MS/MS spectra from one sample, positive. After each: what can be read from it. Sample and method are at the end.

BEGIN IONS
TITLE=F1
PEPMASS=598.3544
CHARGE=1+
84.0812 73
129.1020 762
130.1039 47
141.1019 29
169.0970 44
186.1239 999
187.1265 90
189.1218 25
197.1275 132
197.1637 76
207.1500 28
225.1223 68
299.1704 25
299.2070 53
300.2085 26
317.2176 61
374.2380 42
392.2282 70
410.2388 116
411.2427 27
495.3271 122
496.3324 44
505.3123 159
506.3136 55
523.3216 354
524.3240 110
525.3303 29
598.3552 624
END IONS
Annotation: Likely formula C27H47N7O8 ([M+H]+, ion C27H48N7O8+). Class: Polypeptides. Estimated probability 0.90. tR 4.7 min.
Assigned peaks: 84.0812: C5H10N+; 169.0970: C8H13N2O2+; 186.1239: C8H16N3O2+; 197.1275: C10H17N2O2+; 197.1637: C11H21N2O+; 225.1223: C11H17N2O3+; 299.2070: C14H27N4O3+; 317.2176: C14H29N4O4+; 495.3271: C24H43N6O5+; 505.3123: C25H41N6O5+ (loss of C2H7NO3); 523.3216: C25H43N6O6+ (loss of C2H5NO2); 598.3552: C27H48N7O8+ precursor

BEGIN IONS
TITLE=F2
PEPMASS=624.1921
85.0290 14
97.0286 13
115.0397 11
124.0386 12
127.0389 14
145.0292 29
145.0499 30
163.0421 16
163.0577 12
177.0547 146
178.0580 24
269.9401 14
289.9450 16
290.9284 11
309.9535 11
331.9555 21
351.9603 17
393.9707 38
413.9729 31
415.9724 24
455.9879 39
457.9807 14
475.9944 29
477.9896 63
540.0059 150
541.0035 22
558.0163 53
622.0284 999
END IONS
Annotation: Unknown. tR 4.2 min.

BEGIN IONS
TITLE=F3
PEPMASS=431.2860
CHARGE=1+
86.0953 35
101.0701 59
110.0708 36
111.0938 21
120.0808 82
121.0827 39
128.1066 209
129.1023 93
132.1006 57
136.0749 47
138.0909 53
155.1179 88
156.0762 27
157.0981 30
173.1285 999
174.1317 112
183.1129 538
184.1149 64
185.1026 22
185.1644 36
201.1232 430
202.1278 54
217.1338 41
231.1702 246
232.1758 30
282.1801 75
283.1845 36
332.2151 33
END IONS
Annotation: Likely formula C20H38N4O6 ([M+H]+, ion C20H39N4O6+). Estimated probability 0.98. tR 4.7 min.
Assigned peaks: 101.0701: C4H9N2O+; 128.1066: C7H14NO+; 136.0749: C8H10NO+; 138.0909: C8H12NO+; 155.1179: C8H15N2O+; 173.1285: C8H17N2O2+; 183.1129: C9H15N2O2+; 201.1232: C9H17N2O3+; 217.1338: C13H17N2O+; 231.1702: C11H23N2O3+; 282.1801: C14H24N3O3+

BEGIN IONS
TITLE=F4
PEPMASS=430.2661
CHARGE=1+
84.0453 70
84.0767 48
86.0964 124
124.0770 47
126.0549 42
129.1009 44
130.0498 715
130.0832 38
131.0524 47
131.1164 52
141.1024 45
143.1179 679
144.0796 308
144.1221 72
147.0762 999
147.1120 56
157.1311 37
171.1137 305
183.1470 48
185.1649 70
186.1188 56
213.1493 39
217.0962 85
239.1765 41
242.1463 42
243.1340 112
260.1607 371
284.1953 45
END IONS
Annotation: Likely formula C19H35N5O6 ([M+H]+, ion C19H36N5O6+). Estimated probability 0.95. tR 3.8 min.
Assigned peaks: 84.0453: C4H6NO+; 86.0964: C5H12N+; 124.0770: C7H10NO+; 126.0549: C6H8NO2+; 130.0498: C5H8NO3+; 141.1024: C7H13N2O+; 143.1179: C7H15N2O+; 144.0796: C10H10N+; 147.0762: C5H11N2O3+; 147.1120: C6H15N2O2+; 171.1137: C8H15N2O2+; 185.1649: C10H21N2O+; 217.0962: C12H13N2O2+; 239.1765: C13H23N2O2+; 242.1463: C6H20N5O5+; 243.1340: C11H19N2O4+; 260.1607: C11H22N3O4+; 284.1953: C14H26N3O3+

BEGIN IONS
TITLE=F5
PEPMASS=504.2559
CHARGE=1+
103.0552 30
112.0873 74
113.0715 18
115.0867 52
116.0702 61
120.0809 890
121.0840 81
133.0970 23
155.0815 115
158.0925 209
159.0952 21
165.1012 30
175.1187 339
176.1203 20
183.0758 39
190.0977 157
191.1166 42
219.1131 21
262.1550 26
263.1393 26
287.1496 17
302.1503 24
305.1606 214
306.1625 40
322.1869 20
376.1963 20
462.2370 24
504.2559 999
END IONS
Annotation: Likely formula C23H33N7O6 ([M+H]+, ion C23H34N7O6+). Estimated probability 0.94. tR 4.1 min.
Structure candidates for C23H33N7O6 [M+H]+, most likely first: 0.22 CC(NC(=O)C1CCC(=O)N1)C(=O)NC(Cc1ccccc1)C(=O)NC(CCCNC(=N)N)C(=O)O (in silico); 0.78 other
Assigned peaks: 112.0873: C5H10N3+; 115.0867: C5H11N2O+; 116.0702: C5H10NO2+; 155.0815: C7H11N2O2+; 158.0925: C6H12N3O2+; 175.1187: C6H15N4O2+; 183.0758: C8H11N2O3+; 190.0977: C10H12N3O+; 305.1606: C15H21N4O3+; 504.2559: C23H34N7O6+ precursor

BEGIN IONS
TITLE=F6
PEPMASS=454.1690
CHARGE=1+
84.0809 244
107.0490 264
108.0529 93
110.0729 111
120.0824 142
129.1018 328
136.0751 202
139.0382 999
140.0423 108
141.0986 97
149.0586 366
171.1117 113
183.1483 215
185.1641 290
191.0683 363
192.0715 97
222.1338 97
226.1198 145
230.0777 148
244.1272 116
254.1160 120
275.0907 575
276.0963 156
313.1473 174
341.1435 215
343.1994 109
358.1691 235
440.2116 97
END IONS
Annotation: The ion is C21H28NO10+. Estimated probability 0.98. tR 4.3 min.
Assigned peaks: 107.0490: C7H7O+; 139.0382: C7H7O3+; 149.0586: C9H9O2+; 222.1338: C9H20NO5+; 254.1160: C16H16NO2+; 275.0907: C15H15O5+

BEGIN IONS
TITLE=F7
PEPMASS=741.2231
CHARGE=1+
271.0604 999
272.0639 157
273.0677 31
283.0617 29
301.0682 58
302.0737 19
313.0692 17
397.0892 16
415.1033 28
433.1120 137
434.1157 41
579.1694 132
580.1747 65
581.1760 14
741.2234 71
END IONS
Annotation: The ion is C33H41O19+. Class: Flavonoids. Estimated probability 1.00. tR 3.9 min.
Structure candidates, most likely first: 0.15 Pelargonidin 3-robinobioside-5-glucoside, CC1OC(OCC2OC(Oc3cc4c(OC5OC(CO)C(O)C(O)C5O)cc(O)cc4[o+]c3-c3ccc(O)cc3)C(O)C(O)C2O)C(O)C(O)C1O as [M]+; 0.06 CC1OC(OC2C(Oc3cc(O)c4c(=O)cc(-c5ccc(OC6OC(CO)C(O)C(O)C6O)cc5)oc4c3)OC(CO)C(O)C2O)C(O)C(O)C1O as [M+H]+; 0.03 CC1OC(OCC2OC(Oc3cc4c(O)cc(OC5OC(CO)C(O)C(O)C5O)cc4[o+]c3-c3ccc(O)cc3)C(O)C(O)C2O)C(O)C(O)C1O as [M]+; 0.76 other
Assigned peaks: 271.0604: C15H11O5+; 301.0682: C16H13O6+; 433.1120: C21H21O10+; 579.1694: C27H31O14+; 741.2234: C33H41O19+ precursor

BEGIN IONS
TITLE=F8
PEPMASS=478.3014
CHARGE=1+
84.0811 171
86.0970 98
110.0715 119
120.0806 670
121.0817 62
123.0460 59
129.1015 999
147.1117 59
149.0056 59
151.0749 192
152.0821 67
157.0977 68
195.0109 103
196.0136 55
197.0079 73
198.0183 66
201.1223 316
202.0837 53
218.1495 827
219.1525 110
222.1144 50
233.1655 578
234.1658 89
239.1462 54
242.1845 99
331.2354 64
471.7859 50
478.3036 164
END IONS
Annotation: Likely formula C24H39N5O5 ([M+H]+, ion C24H40N5O5+). Class: Polypeptides. Estimated probability 0.95. tR 3.9 min.
Structure candidates for C24H39N5O5 [M+H]+, most likely first: 0.13 CCC(C)C(NC(=O)C(N)Cc1ccccc1)C(=O)NC(CCCCN)C(=O)NC(C)C(=O)O (in silico); 0.07 CC(C)CC(NC(=O)C(N)Cc1ccccc1)C(=O)NC(CCCCN)C(=O)NC(C)C(=O)O (in silico); 0.80 other
Assigned peaks: 84.0811: C5H10N+; 86.0970: C5H12N+; 110.0715: C5H8N3+; 147.1117: C6H15N2O2+; 151.0749: C9H11O2+; 152.0821: C7H10N3O+; 157.0977: C7H13N2O2+; 201.1223: C9H17N2O3+; 218.1495: C9H20N3O3+; 233.1655: C14H21N2O+; 242.1845: C12H24N3O2+; 478.3036: C24H40N5O5+ precursor

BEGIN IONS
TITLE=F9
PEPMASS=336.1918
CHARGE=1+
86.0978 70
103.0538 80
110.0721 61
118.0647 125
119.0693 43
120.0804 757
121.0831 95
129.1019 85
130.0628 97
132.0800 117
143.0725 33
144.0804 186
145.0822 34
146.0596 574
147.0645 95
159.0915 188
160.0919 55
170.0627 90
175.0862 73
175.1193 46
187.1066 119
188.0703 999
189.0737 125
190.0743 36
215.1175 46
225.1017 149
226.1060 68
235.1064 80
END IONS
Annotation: Likely formula C17H25N3O4 ([M+H]+, ion C17H26N3O4+). Estimated probability 0.95. tR 4.3 min.
Assigned peaks: 86.0978: C5H12N+; 103.0538: C8H7+; 110.0721: C5H8N3+; 118.0647: C8H8N+; 132.0800: C9H10N+; 144.0804: C10H10N+; 146.0596: C9H8NO+; 159.0915: C10H11N2+; 175.0862: C10H11N2O+; 187.1066: C8H15N2O3+; 188.0703: C11H10NO2+; 215.1175: C13H15N2O+; 225.1017: C14H13N2O+; 235.1064: C12H15N2O3+

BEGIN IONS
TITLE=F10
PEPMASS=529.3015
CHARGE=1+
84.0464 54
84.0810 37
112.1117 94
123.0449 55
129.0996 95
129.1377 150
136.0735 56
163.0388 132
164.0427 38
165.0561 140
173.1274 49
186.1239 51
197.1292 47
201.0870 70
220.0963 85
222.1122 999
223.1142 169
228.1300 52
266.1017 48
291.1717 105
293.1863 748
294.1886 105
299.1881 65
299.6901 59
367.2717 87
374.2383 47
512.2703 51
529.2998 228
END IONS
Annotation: Likely formula C28H40N4O6 ([M+H]+, ion C28H41N4O6+). Class: Phenols. Estimated probability 0.92. tR 4.0 min.
Assigned peaks: 112.1117: C7H14N+; 123.0449: C7H7O2+; 129.1377: C7H17N2+; 163.0388: C9H7O3+; 173.1274: C8H17N2O2+; 186.1239: C8H16N3O2+; 197.1292: C10H17N2O2+; 201.0870: C8H13N2O4+; 220.0963: C12H14NO3+; 222.1122: C12H16NO3+; 266.1017: C13H16NO5+; 293.1863: C16H25N2O3+; 299.1881: C17H23N4O+; 529.2998: C28H41N4O6+ precursor

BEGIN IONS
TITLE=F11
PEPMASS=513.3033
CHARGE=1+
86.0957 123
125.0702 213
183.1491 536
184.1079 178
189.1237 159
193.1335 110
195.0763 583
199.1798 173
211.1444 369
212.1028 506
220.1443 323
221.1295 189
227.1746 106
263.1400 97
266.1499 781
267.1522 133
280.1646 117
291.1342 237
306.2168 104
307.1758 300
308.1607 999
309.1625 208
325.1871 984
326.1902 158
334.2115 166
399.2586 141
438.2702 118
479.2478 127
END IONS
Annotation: Likely formula C23H40N6O7 ([M+H]+, ion C23H41N6O7+). Class: Polypeptides. Estimated probability 0.98. tR 4.6 min.
Assigned peaks: 86.0957: C5H12N+; 125.0702: C6H9N2O+; 183.1491: C10H19N2O+; 184.1079: C8H14N3O2+; 189.1237: C8H17N2O3+; 193.1335: C11H17N2O+; 195.0763: C9H11N2O3+; 199.1798: C11H23N2O+; 211.1444: C11H19N2O2+; 212.1028: C9H14N3O3+; 220.1443: C12H18N3O+; 221.1295: C12H17N2O2+; 227.1746: C12H23N2O2+; 263.1400: C14H19N2O3+; 266.1499: C13H20N3O3+; 280.1646: C14H22N3O3+; 291.1342: C15H19N2O4+; 306.2168: C17H28N3O2+; 308.1607: C15H22N3O4+; 325.1871: C15H25N4O4+; 334.2115: C18H28N3O3+; 438.2702: C21H36N5O5+ (loss of C2H5NO2)

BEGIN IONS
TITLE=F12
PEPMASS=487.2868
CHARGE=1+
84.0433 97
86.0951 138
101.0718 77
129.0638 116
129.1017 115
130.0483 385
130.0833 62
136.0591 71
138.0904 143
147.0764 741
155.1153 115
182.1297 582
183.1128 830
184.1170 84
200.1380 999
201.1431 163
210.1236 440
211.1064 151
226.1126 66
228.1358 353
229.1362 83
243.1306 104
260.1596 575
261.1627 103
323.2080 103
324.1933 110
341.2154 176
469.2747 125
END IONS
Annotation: Likely formula C21H38N6O7 ([M+H]+, ion C21H39N6O7+). Class: Polypeptides. Estimated probability 0.96. tR 3.7 min.
Structure candidates for C21H38N6O7 [M+H]+, most likely first: 0.11 CC(C)CC(NC(=O)C(NC(=O)C(N)CCC(N)=O)C(C)C)C(=O)NC(CCC(N)=O)C(=O)O (in silico); 0.04 CCC(C)C(NC(=O)C(NC(=O)C(N)CCC(N)=O)C(C)C)C(=O)NC(CCC(N)=O)C(=O)O (in silico); 0.85 other
Assigned peaks: 84.0433: C4H6NO+; 86.0951: C5H12N+; 101.0718: C4H9N2O+; 138.0904: C8H12NO+; 147.0764: C5H11N2O3+; 182.1297: C9H16N3O+; 183.1128: C9H15N2O2+; 210.1236: C10H16N3O2+; 211.1064: C10H15N2O3+; 226.1126: C5H16N5O5+; 243.1306: C6H19N4O6+; 260.1596: C11H22N3O4+; 324.1933: C16H26N3O4+; 469.2747: C21H37N6O6+ (loss of H2O)

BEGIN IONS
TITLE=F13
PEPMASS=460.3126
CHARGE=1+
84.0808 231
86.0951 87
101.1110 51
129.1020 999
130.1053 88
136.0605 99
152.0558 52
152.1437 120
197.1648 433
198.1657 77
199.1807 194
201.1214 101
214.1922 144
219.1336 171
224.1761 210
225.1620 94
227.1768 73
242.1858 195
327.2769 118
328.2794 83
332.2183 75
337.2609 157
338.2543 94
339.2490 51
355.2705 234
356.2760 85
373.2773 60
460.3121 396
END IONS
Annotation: Likely formula C21H41N5O6 ([M+H]+, ion C21H42N5O6+). Class: Polypeptides. Estimated probability 0.97. tR 3.6 min.
Assigned peaks: 84.0808: C5H10N+; 86.0951: C5H12N+; 152.1437: C10H18N+; 197.1648: C11H21N2O+; 199.1807: C11H23N2O+; 214.1922: C11H24N3O+; 219.1336: C9H19N2O4+; 224.1761: C12H22N3O+; 225.1620: C17H21+; 227.1768: C12H23N2O2+; 242.1858: C12H24N3O2+; 327.2769: C17H35N4O2+; 332.2183: C15H30N3O5+; 339.2490: C15H35N2O6+; 355.2705: C18H35N4O3+; 373.2773: C18H37N4O4+ (loss of C3H5NO2); 460.3121: C21H42N5O6+ precursor

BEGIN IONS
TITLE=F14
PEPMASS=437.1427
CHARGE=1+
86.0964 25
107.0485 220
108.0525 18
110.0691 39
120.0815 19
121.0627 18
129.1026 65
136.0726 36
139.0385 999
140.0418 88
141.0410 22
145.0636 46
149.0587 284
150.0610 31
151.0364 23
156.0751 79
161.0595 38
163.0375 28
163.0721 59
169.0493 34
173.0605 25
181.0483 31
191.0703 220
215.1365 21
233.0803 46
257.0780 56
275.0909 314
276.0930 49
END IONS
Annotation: Level 2: C21H24O10 | [M+H]+ | OCC1OC(Oc2cc(O)c3c(c2)OC(c2ccc(O)cc2)C(O)C3)C(O)C(O)C1O A positional isomer or stereoisomer could give the same spectrum. tR 4.3 min.
Assigned peaks: 107.0485: C7H7O+; 139.0385: C7H7O3+; 145.0636: C10H9O+; 149.0587: C9H9O2+; 161.0595: C10H9O2+; 163.0375: C9H7O3+; 169.0493: C8H9O4+; 173.0605: C11H9O2+; 181.0483: C9H9O4+; 191.0703: C11H11O3+; 233.0803: C13H13O4+; 275.0909: C15H15O5+

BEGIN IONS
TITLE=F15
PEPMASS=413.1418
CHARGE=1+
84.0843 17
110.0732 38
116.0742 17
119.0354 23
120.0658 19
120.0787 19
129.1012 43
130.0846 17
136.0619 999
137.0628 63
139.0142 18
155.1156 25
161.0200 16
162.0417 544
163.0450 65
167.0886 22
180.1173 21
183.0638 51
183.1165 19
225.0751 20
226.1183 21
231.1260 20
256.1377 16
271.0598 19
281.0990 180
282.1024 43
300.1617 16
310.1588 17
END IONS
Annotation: Formula C15H20N6O8, ion [M+H]+. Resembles N6-Threonylcarbamoyladenosine (n1cnc(NC(=O)NC(C(=O)O)C(C)O)c2ncn(C3OC(CO)C(O)C3O)c12) but not peak for peak; possibly an isomer. Class: Purine nucleosides. tR 4.1 min.
Assigned peaks: 119.0354: C5H3N4+; 136.0619: C5H6N5+; 162.0417: C6H4N5O+; 281.0990: C10H13N6O4+

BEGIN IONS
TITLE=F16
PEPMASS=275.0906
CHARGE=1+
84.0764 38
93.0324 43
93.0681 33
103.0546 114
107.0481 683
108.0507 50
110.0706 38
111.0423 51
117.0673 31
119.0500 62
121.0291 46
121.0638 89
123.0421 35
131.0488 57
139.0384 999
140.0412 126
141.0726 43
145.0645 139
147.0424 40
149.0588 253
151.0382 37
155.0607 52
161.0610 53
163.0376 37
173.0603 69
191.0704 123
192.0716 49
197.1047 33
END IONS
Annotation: Tentative: Afzelechin (C15H14O5, [M+H]+), C1c2c(O)cc(O)cc2OC(c2ccc(O)cc2)C1O, or a close isomer. (Phenylpropanoids and polyketides > Flavonoids) Co-elutes with F14, which gives this ion as a fragment: possibly formed in the source. tR 4.3 min.
Assigned peaks: 93.0324: C6H5O+; 103.0546: C8H7+; 107.0481: C7H7O+; 121.0638: C8H9O+; 131.0488: C9H7O+; 139.0384: C7H7O3+; 145.0645: C10H9O+; 149.0588: C9H9O2+; 161.0610: C10H9O2+; 163.0376: C9H7O3+; 173.0603: C11H9O2+; 191.0704: C11H11O3+ (loss of C4H4O2)

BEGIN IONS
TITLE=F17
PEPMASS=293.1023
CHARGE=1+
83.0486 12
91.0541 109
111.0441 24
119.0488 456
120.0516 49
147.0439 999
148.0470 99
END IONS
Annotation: The ion is C15H17O6+. Class: Cinnamic acids and derivatives. Estimated probability 0.99. tR 4.6 min.
Assigned peaks: 91.0541: C7H7+; 119.0488: C8H7O+; 147.0439: C9H7O2+

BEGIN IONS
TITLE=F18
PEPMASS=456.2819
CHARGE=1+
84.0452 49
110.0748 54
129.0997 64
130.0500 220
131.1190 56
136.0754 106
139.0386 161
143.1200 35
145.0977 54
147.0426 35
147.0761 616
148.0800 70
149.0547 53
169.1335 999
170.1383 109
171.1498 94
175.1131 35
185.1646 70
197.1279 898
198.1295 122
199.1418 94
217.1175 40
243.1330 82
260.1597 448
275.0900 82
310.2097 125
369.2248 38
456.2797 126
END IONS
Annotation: Likely formula C21H37N5O6 ([M+H]+, ion C21H38N5O6+). Class: Polypeptides. Estimated probability 0.96. tR 4.0 min.
Structure candidates for C21H37N5O6 [M+H]+, most likely first: 0.14 CC(C)CC(NC(=O)C(NC(=O)C1CCCN1)C(C)C)C(=O)NC(CCC(N)=O)C(=O)O (in silico); 0.07 CCC(C)C(NC(=O)C(NC(=O)C1CCCN1)C(C)C)C(=O)NC(CCC(N)=O)C(=O)O (in silico); 0.79 other
Assigned peaks: 84.0452: C4H6NO+; 130.0500: C5H8NO3+; 131.1190: C6H15N2O+; 136.0754: C8H10NO+; 139.0386: C7H7O3+; 145.0977: C6H13N2O2+; 147.0761: C5H11N2O3+; 149.0547: C4H9N2O4+; 169.1335: C9H17N2O+; 171.1498: C9H19N2O+; 185.1646: C10H21N2O+; 197.1279: C10H17N2O2+; 243.1330: C11H19N2O4+; 260.1597: C11H22N3O4+; 456.2797: C21H38N5O6+ precursor

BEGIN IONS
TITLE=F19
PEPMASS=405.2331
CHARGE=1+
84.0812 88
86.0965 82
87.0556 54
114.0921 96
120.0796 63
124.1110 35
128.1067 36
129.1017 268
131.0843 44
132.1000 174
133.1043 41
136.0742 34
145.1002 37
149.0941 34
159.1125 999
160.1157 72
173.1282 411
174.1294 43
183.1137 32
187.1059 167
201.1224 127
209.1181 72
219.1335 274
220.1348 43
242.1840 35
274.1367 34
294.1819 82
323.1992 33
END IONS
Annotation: Likely formula C17H32N4O7 ([M+H]+, ion C17H33N4O7+). Class: Polypeptides. Estimated probability 0.96. tR 4.3 min.
Structure candidates for C17H32N4O7 [M+H]+, most likely first: 0.16 CC(C)CC(NC(=O)C(CO)NC(=O)C(NC(=O)C(N)CO)C(C)C)C(=O)O (in silico); 0.06 CCC(C)C(NC(=O)C(CO)NC(=O)C(NC(=O)C(N)CO)C(C)C)C(=O)O (in silico); 0.78 other
Assigned peaks: 84.0812: C5H10N+; 86.0965: C5H12N+; 87.0556: C3H7N2O+; 114.0921: C6H12NO+; 131.0843: C10H11+; 159.1125: C7H15N2O2+; 173.1282: C8H17N2O2+; 187.1059: C8H15N2O3+; 201.1224: C9H17N2O3+; 209.1181: C12H17O3+; 219.1335: C9H19N2O4+; 294.1819: C15H24N3O3+

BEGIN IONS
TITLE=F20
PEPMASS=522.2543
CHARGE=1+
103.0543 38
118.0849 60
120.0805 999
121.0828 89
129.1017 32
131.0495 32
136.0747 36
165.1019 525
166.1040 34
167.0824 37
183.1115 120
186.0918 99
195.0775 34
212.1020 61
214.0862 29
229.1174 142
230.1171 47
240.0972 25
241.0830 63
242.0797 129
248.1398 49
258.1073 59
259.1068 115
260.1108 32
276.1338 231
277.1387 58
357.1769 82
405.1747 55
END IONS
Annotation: Likely formula C24H35N5O8 ([M+H]+, ion C24H36N5O8+). Estimated probability 1.00. tR 4.3 min.
Structure candidates for C24H35N5O8 [M+H]+, most likely first: 0.21 CC(C)C(NC(=O)C(CCC(=O)O)NC(=O)C(CCC(N)=O)NC(=O)C(N)Cc1ccccc1)C(=O)O (in silico); 0.79 other
Assigned peaks: 165.1019: C9H13N2O+; 186.0918: C12H12NO+; 212.1020: C9H14N3O3+; 229.1174: C10H17N2O4+; 230.1171: C14H16NO2+; 241.0830: C10H13N2O5+; 248.1398: C13H18N3O2+; 258.1073: C10H16N3O5+; 259.1068: C14H15N2O3+; 276.1338: C14H18N3O3+; 357.1769: C15H25N4O6+; 405.1747: C19H25N4O6+

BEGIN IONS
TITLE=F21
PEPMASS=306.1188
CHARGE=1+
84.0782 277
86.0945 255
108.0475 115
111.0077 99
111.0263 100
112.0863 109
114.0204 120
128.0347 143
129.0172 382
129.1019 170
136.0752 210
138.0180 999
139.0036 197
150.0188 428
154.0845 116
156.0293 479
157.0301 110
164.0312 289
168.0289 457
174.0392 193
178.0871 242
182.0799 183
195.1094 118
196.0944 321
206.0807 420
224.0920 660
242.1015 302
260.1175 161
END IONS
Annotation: Likely formula C12H19NO8 ([M+H]+, ion C12H20NO8+). Class: Carboxylic acids and derivatives. Estimated probability 0.96. tR 4.1 min.
Structure candidates for C12H19NO8 [M+H]+, most likely first: 0.06 CC(C)CC(NC(=O)C(O)(CC(=O)O)CC(=O)O)C(=O)O (in silico); 0.04 CCC(C)C(NC(=O)C(O)(CC(=O)O)CC(=O)O)C(=O)O (in silico); 0.90 other
Assigned peaks: 111.0077: C5H3O3+; 128.0347: C5H6NO3+; 129.0172: C5H5O4+; 136.0752: C8H10NO+; 138.0180: C6H4NO3+; 150.0188: C7H4NO3+; 156.0293: C6H6NO4+; 168.0289: C7H6NO4+; 174.0392: C6H8NO5+; 178.0871: C10H12NO2+; 182.0799: C9H12NO3+; 206.0807: C11H12NO3+; 224.0920: C11H14NO4+ (loss of CH6O4); 242.1015: C11H16NO5+ (loss of CH2O2 + H2O)

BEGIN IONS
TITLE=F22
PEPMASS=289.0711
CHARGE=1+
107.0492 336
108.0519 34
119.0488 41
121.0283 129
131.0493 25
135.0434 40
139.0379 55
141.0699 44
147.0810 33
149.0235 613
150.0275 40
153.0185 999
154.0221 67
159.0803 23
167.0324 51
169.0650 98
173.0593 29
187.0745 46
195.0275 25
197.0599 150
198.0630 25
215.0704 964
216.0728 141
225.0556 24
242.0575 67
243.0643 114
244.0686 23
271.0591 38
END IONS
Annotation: Putatively Dihydrokaempferol (C15H12O6, [M+H]+): O=C1c2c(O)cc(O)cc2OC(c2ccc(O)cc2)C1O The isomer O=C1C(O)c2c(O)cc(O)cc2OC1c1ccc(O)cc1 fits about as well. Compound class: Phenylpropanoids and polyketides / Flavonoids. tR 4.6 min.
Assigned peaks: 107.0492: C7H7O+; 119.0488: C8H7O+; 121.0283: C7H5O2+; 135.0434: C8H7O2+; 139.0379: C7H7O3+; 149.0235: C8H5O3+; 153.0185: C7H5O4+; 167.0324: C8H7O4+; 169.0650: C12H9O+; 187.0745: C12H11O2+; 195.0275: C9H7O5+ (loss of C6H6O); 197.0599: C13H9O2+ (loss of C2H4O4); 215.0704: C13H11O3+ (loss of C2H2O3); 225.0556: C14H9O3+ (loss of CH2O2 + H2O); 243.0643: C14H11O4+ (loss of CH2O2); 271.0591: C15H11O5+ (loss of H2O)

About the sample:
Organism: Solanum tuberosum
MS platform: maXis Impact
Material: potato tuber
Treatment: Steamed
Strain: All Red
Flesh color: Red
Method: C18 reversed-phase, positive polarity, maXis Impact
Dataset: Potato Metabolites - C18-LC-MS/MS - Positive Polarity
